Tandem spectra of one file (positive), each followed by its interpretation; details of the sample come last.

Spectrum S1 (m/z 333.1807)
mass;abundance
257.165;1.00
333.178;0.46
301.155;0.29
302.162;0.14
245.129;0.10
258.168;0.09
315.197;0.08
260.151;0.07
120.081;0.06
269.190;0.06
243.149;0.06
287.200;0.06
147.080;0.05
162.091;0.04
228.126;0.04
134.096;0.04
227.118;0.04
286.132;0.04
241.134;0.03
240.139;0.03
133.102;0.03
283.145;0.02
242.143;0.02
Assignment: Ion C18H25N2O4+, likely [M+H]+ of C18H24N2O4; structure open. Estimated probability 0.73. Retention time: 3.9 min.
Peaks: 120.081 = C8H10N+ | 134.096 = C9H12N+ (loss of C9H13NO4) | 147.080 = C10H11O+ (loss of C8H14N2O3) | 162.091 = C10H12NO+ (loss of C8H13NO3) | 243.149 = C15H19N2O+ (loss of C3H6O3) | 245.129 = C14H17N2O2+ (loss of C4H8O2) | 257.165 = C16H21N2O+ (loss of C2H4O3) | 301.155 = C17H21N2O3+ (loss of CH4O) | 302.162 = C17H22N2O3+• | 333.178 = C18H25N2O4+ (precursor)

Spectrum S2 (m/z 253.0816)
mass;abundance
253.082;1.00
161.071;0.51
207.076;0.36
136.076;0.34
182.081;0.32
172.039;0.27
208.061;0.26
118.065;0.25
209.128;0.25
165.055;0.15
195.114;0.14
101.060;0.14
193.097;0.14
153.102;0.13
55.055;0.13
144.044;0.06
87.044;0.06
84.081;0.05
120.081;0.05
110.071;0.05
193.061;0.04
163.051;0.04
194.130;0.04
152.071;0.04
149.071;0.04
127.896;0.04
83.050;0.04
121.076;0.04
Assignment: Ion C11H13N2O5+, likely [M+H]+ of C11H12N2O5; structure open. Estimated probability 0.83. Retention time: 0.4 min.
Candidates for C11H12N2O5 [M+H]+, with the chance of each: NC(=O)C(=O)NC(Cc1ccc(O)cc1)C(=O)O (in silico) 0.13 | other 0.87
Peaks: 55.055 = C4H7+ (loss of C7H6N2O5) | 83.050 = C5H7O+ (loss of C6H6N2O4) | 84.081 = C5H10N+ (loss of C6H3NO5) | 87.044 = C4H7O2+ (loss of C7H6N2O3) | 101.060 = C5H9O2+ (loss of C6H4N2O3) | 118.065 = C8H8N+ (loss of C3H5NO5) | 120.081 = C8H10N+ (loss of C3H3NO5) | 121.076 = C7H9N2+ (loss of C4H4O5) | 136.076 = C8H10NO+ (loss of C3H3NO4) | 144.044 = C9H6NO+ (loss of C2H7NO4) | 149.071 = C8H9N2O+ (loss of C3H4O4) | 152.071 = C8H10NO2+ (loss of C3H3NO3) | 153.102 = C8H13N2O+ (loss of C3O4) | 161.071 = C9H9N2O+ (loss of C2H4O4) | 163.051 = C8H7N2O2+ (loss of C3H6O3) | 165.055 = C9H9O3+ (loss of C2H4N2O2) | 172.039 = C10H6NO2+ (loss of CH7NO3) | 182.081 = C9H12NO3+ (loss of C2HNO2) | 193.061 = C9H9N2O3+ (loss of C2H4O2) | 207.076 = C10H11N2O3+ (loss of CH2O2) | 208.061 = C10H10NO4+ (loss of CH3NO) | 253.082 = C11H13N2O5+ (precursor)

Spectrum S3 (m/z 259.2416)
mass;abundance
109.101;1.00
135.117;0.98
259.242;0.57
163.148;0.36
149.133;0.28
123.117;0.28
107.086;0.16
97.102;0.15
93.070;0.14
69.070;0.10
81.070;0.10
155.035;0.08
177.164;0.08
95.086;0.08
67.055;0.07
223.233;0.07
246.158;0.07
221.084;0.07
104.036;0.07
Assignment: The ion is C19H31+. Estimated probability 1.00. Retention time: 7.9 min.
Peaks: 67.055 = C5H7+ (loss of C14H24) | 69.070 = C5H9+ (loss of C14H22) | 81.070 = C6H9+ (loss of C13H22) | 93.070 = C7H9+ (loss of C12H22) | 95.086 = C7H11+ (loss of C12H20) | 97.102 = C7H13+ (loss of C12H18) | 107.086 = C8H11+ (loss of C11H20) | 109.101 = C8H13+ (loss of C11H18) | 123.117 = C9H15+ (loss of C10H16) | 135.117 = C10H15+ (loss of C9H16) | 149.133 = C11H17+ (loss of C8H14) | 163.148 = C12H19+ (loss of C7H12) | 177.164 = C13H21+ (loss of C6H10) | 259.242 = C19H31+ (precursor)

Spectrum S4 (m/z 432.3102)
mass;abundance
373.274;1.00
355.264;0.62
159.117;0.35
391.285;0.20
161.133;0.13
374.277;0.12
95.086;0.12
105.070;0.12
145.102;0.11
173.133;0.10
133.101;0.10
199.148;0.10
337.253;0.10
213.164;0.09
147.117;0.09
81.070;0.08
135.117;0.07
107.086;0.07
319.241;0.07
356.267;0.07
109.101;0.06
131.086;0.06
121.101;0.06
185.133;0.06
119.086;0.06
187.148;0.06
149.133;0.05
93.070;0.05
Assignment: The ion is C26H42NO4+. This ion alone may not settle the call. Estimated probability 0.97. Retention time: 5.2 min.
Peaks: 81.070 = C6H9+ | 93.070 = C7H9+ | 95.086 = C7H11+ | 105.070 = C8H9+ | 107.086 = C8H11+ | 109.101 = C8H13+ | 119.086 = C9H11+ | 121.101 = C9H13+ | 131.086 = C10H11+ | 133.101 = C10H13+ | 135.117 = C10H15+ | 145.102 = C11H13+ | 147.117 = C11H15+ | 149.133 = C11H17+ | 159.117 = C12H15+ | 161.133 = C12H17+ | 173.133 = C13H17+ | 185.133 = C14H17+ | 187.148 = C14H19+ | 199.148 = C15H19+ | 213.164 = C16H21+ | 319.241 = C24H31+ (loss of C2H11NO4) | 337.253 = C24H33O+ (loss of C2H9NO3) | 355.264 = C24H35O2+ (loss of C2H7NO2) | 373.274 = C24H37O3+ (loss of C2H5NO) | 391.285 = C24H39O4+ (loss of C2H3N)

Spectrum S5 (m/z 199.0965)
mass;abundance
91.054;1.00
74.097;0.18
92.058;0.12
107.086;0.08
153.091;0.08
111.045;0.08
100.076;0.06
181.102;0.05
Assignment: Ion C10H15O4+, likely [M+H]+ of C10H14O4; structure open. Estimated probability 0.91. Retention time: 2.8 min.
Peaks: 91.054 = C7H7+ (loss of C3H8O4) | 107.086 = C8H11+ (loss of C2H4O4) | 111.045 = C6H7O2+ (loss of C4H8O2) | 153.091 = C9H13O2+ (loss of CH2O2)

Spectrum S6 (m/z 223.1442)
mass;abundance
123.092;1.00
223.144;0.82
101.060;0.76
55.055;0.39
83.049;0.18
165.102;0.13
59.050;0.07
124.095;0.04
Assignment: Tentative composition C12H19N2O2+. Estimated probability 0.84. Retention time: 0.5 min.
Peaks: 55.055 = C4H7+ (loss of C8H12N2O2) | 59.050 = C3H7O+ (loss of C9H12N2O) | 83.049 = C5H7O+ (loss of C7H12N2O) | 101.060 = C5H9O2+ (loss of C7H10N2) | 123.092 = C7H11N2+ (loss of C5H8O2) | 165.102 = C9H13N2O+ (loss of C3H6O) | 223.144 = C12H19N2O2+ (precursor)

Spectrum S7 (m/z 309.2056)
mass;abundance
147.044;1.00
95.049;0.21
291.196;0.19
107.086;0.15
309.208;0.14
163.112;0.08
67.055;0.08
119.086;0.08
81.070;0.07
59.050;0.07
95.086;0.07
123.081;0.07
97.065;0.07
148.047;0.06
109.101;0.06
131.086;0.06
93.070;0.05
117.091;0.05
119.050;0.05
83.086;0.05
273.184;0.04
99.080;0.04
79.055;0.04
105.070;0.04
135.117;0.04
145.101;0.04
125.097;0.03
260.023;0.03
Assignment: The ion is C18H29O4+. Estimated probability 1.00. Retention time: 3.4 min.
Peaks: 59.050 = C3H7O+ | 67.055 = C5H7+ | 81.070 = C6H9+ | 83.086 = C6H11+ | 93.070 = C7H9+ | 95.049 = C6H7O+ | 95.086 = C7H11+ | 97.065 = C6H9O+ | 107.086 = C8H11+ | 109.101 = C8H13+ | 117.091 = C6H13O2+ (loss of C12H16O2) | 119.050 = C8H7O+ (loss of C10H22O3) | 119.086 = C9H11+ (loss of C9H18O4) | 123.081 = C8H11O+ (loss of C10H18O3) | 131.086 = C10H11+ (loss of C8H18O4) | 147.044 = C9H7O2+ (loss of C9H22O2) | 163.112 = C11H15O+ (loss of C7H14O3) | 273.184 = C18H25O2+ (loss of 2 H2O) | 291.196 = C18H27O3+ (loss of H2O) | 309.208 = C18H29O4+ (precursor)

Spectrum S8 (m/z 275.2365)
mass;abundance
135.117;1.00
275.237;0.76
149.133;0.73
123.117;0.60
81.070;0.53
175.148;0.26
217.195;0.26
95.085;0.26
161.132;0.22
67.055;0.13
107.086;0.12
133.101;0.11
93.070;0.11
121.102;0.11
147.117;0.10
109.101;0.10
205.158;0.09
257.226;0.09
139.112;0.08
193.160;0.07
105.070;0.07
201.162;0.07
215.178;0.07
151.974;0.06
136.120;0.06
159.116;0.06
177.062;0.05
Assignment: Ion C19H31O+, likely [M+H]+ of C19H30O; structure open. Estimated probability 0.72. Retention time: 5.9 min.
Candidates for C19H30O [M+H]+, with the chance of each: Androstenol, CC12C=CCC1C1CCC3CC(O)CCC3(C)C1CC2 0.26 | other 0.74
Peaks: 67.055 = C5H7+ | 81.070 = C6H9+ (loss of C13H22O) | 93.070 = C7H9+ (loss of C12H22O) | 95.085 = C7H11+ (loss of C12H20O) | 105.070 = C8H9+ (loss of C11H22O) | 107.086 = C8H11+ (loss of C11H20O) | 109.101 = C8H13+ (loss of C11H18O) | 121.102 = C9H13+ (loss of C10H18O) | 123.117 = C9H15+ (loss of C10H16O) | 133.101 = C10H13+ (loss of C9H18O) | 135.117 = C10H15+ (loss of C9H16O) | 139.112 = C9H15O+ (loss of C10H16) | 147.117 = C11H15+ (loss of C8H16O) | 149.133 = C11H17+ (loss of C8H14O) | 159.116 = C12H15+ (loss of C7H16O) | 161.132 = C12H17+ (loss of C7H14O) | 175.148 = C13H19+ (loss of C6H12O) | 205.158 = C14H21O+ (loss of C5H10) | 217.195 = C16H25+ (loss of C3H6O) | 257.226 = C19H29+ (loss of H2O) | 275.237 = C19H31O+ (precursor)

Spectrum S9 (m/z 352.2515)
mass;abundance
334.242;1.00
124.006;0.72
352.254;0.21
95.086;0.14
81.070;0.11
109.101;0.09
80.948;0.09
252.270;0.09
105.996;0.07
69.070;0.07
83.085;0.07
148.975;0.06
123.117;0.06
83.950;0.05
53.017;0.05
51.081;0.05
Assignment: Ion C17H38NO4S+, likely [M+H]+ of C17H37NO4S; structure open. Likely class: Organic sulfonic acids and derivatives. Estimated probability 0.98. Retention time: 5.7 min.
Candidates for C17H37NO4S [M+H]+, with the chance of each: Capnine, CC(C)CCCCCCCCCCCC(O)C(N)CS(=O)(=O)O 0.30 | CCCCCCCCCCCCCCC(O)C(N)CS(=O)(=O)O (in silico) 0.08 | other 0.62
Peaks: 69.070 = C5H9+ | 81.070 = C6H9+ | 83.085 = C6H11+ | 95.086 = C7H11+ | 105.996 = C2H4NO2S+ | 109.101 = C8H13+ | 123.117 = C9H15+ | 124.006 = C2H6NO3S+ | 334.242 = C17H36NO3S+ (loss of H2O) | 352.254 = C17H38NO4S+ (precursor)

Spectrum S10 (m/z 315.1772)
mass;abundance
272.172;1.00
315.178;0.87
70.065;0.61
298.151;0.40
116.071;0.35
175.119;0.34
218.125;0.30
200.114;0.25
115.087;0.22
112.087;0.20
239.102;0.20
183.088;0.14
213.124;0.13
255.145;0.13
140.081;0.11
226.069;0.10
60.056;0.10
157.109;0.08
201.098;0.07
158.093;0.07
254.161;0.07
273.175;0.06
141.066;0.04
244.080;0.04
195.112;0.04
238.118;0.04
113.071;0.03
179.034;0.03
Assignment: Ion C12H23N6O4+, likely [M+H]+ of C12H22N6O4; structure open. Likely class: Polypeptides. Estimated probability 0.99. Retention time: 0.4 min.
Peaks: 70.065 = C4H8N+ | 112.087 = C5H10N3+ | 115.087 = C5H11N2O+ | 116.071 = C5H10NO2+ (loss of C7H13N5O2) | 140.081 = C6H10N3O+ (loss of C6H13N3O3) | 157.109 = C6H13N4O+ (loss of C6H10N2O3) | 158.093 = C6H12N3O2+ (loss of C6H11N3O2) | 175.119 = C6H15N4O2+ (loss of C6H8N2O2) | 183.088 = C7H11N4O2+ (loss of C5H12N2O2) | 200.114 = C7H14N5O2+ (loss of C5H9NO2) | 201.098 = C7H13N4O3+ (loss of C5H10N2O) | 213.124 = C10H17N2O3+ (loss of C2H6N4O) | 218.125 = C7H16N5O3+ (loss of C5H7NO) | 254.161 = C11H20N5O2+ (loss of CH3NO2) | 255.145 = C11H19N4O3+ (loss of CH4N2O) | 272.172 = C11H22N5O3+ (loss of HNCO) | 298.151 = C12H20N5O4+ (loss of NH3) | 315.178 = C12H23N6O4+ (precursor)

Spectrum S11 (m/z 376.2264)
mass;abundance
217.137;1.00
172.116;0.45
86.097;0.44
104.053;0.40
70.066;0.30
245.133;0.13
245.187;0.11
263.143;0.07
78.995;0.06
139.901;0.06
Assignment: Ion C17H34N3O4S+, likely [M+H]+ of C17H33N3O4S; structure open. Likely class: Carboxylic acids and derivatives. Estimated probability 0.98. Retention time: 3.1 min.
Peaks: 70.066 = C4H8N+ | 86.097 = C5H12N+ | 104.053 = C4H10NS+ | 172.116 = C9H18NS+ | 217.137 = C10H21N2OS+ (loss of C7H13NO3) | 245.133 = C11H21N2O2S+ (loss of C6H13NO2) | 245.187 = C12H25N2O3+ (loss of C5H9NOS) | 263.143 = C11H23N2O3S+ (loss of C6H11NO)

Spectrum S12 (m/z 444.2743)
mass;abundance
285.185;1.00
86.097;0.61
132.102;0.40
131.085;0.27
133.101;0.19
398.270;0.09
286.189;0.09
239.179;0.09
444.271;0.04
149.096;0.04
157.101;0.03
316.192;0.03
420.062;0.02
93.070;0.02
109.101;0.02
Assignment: Ion C26H38NO5+, likely [M+H]+ of C26H37NO5; structure open. Likely class: Prenol lipids. Estimated probability 0.87. Retention time: 5.4 min.
Candidates for C26H37NO5 [M+H]+, with the chance of each: CCC(C)C(NC(=O)C(C)c1ccc2c(c1)CCC1C(C)(C(=O)O)CCCC21C)C(=O)O (in silico) 0.10 | other 0.90
Peaks: 86.097 = C5H12N+ | 131.085 = C10H11+ | 132.102 = C6H14NO2+ | 133.101 = C10H13+ | 239.179 = C18H23+ | 285.185 = C19H25O2+ (loss of C7H13NO3) | 398.270 = C25H36NO3+ (loss of CH2O2) | 444.271 = C26H38NO5+ (precursor)

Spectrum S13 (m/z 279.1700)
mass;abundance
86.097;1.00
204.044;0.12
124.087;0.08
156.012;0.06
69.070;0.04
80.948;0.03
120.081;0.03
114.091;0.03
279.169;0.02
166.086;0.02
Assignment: Ion C15H23N2O3+, likely [M+H]+ of C15H22N2O3; structure open. Likely class: Carboxylic acids and derivatives. Estimated probability 0.98. Retention time: 2.6 min.
Candidates for C15H22N2O3 [M+H]+, with the chance of each: H-Ile-Phe, CCC(C)C(N)C(=O)NC(Cc1ccccc1)C(=O)O 0.16 | H-Leu-Phe-OH, CC(C)CC(N)C(=O)NC(Cc1ccccc1)C(=O)O 0.12 | other 0.72
Peaks: 86.097 = C5H12N+ (loss of C10H11NO3) | 279.169 = C15H23N2O3+ (precursor)

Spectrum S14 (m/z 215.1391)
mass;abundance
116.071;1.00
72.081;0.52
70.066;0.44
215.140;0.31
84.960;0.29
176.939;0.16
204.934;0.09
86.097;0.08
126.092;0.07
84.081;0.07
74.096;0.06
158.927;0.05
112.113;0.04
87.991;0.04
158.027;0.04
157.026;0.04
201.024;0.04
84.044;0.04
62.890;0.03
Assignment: Ion C10H19N2O3+, likely [M+H]+ of C10H18N2O3; structure open. Likely class: Carboxylic acids and derivatives. Estimated probability 0.98. Retention time: 0.4 min.
Candidates for C10H18N2O3 [M+H]+, with the chance of each: Valylproline, CC(C)C(N)C(=O)N1CCCC1C(=O)O 0.13 | 1-[(2S)-2-aminopentanoyl]pyrrolidine-2-carboxylic acid, CCCC(N)C(=O)N1CCCC1C(=O)O (in silico) 0.05 | other 0.82
Peaks: 70.066 = C4H8N+ (loss of C6H11NO3) | 72.081 = C4H10N+ (loss of C6H9NO3) | 74.096 = C4H12N+ (loss of C6H7NO3) | 84.081 = C5H10N+ (loss of C5H9NO3) | 86.097 = C5H12N+ (loss of C5H7NO3) | 112.113 = C7H14N+ (loss of C3H5NO3) | 116.071 = C5H10NO2+ (loss of C5H9NO) | 126.092 = C7H12NO+ (loss of C3H7NO2) | 215.140 = C10H19N2O3+ (precursor)

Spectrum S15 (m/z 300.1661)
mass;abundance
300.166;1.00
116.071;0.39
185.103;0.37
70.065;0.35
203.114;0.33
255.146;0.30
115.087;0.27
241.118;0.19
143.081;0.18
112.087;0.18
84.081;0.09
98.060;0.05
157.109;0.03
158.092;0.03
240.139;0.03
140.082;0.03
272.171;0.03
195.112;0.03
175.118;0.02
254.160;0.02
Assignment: Ion C12H22N5O4+, likely [M+H]+ of C12H21N5O4; structure open. Estimated probability 0.97. Retention time: 0.4 min.
Candidates for C12H21N5O4 [M+H]+, with the chance of each: N=C(N)NCCCC(NC=O)C(=O)N1CCCC1C(=O)O (in silico) 0.15 | other 0.85
Peaks: 70.065 = C4H8N+ | 84.081 = C5H10N+ | 98.060 = C5H8NO+ | 112.087 = C5H10N3+ (loss of C7H12N2O4) | 115.087 = C5H11N2O+ (loss of C7H11N3O3) | 116.071 = C5H10NO2+ (loss of C7H12N4O2) | 140.082 = C6H10N3O+ (loss of C6H12N2O3) | 143.081 = C6H11N2O2+ (loss of C6H11N3O2) | 157.109 = C6H13N4O+ (loss of C6H9NO3) | 158.092 = C6H12N3O2+ (loss of C6H10N2O2) | 185.103 = C7H13N4O2+ (loss of C5H9NO2) | 203.114 = C7H15N4O3+ (loss of C5H7NO) | 241.118 = C11H17N2O4+ (loss of CH5N3) | 255.146 = C11H19N4O3+ (loss of CH3NO) | 300.166 = C12H22N5O4+ (precursor)

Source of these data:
Species: Rattus norvegicus
MS platform: Q Exactive
Study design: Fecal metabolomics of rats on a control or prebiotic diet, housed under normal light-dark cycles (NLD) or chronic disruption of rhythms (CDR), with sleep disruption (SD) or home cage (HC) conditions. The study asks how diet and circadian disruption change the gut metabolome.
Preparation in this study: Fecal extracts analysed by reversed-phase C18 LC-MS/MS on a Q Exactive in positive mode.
Sample metadata: setting: normal light-dark cycle; treatment: control diet; material: feces
Project: ONR Primary - Rat - fecal
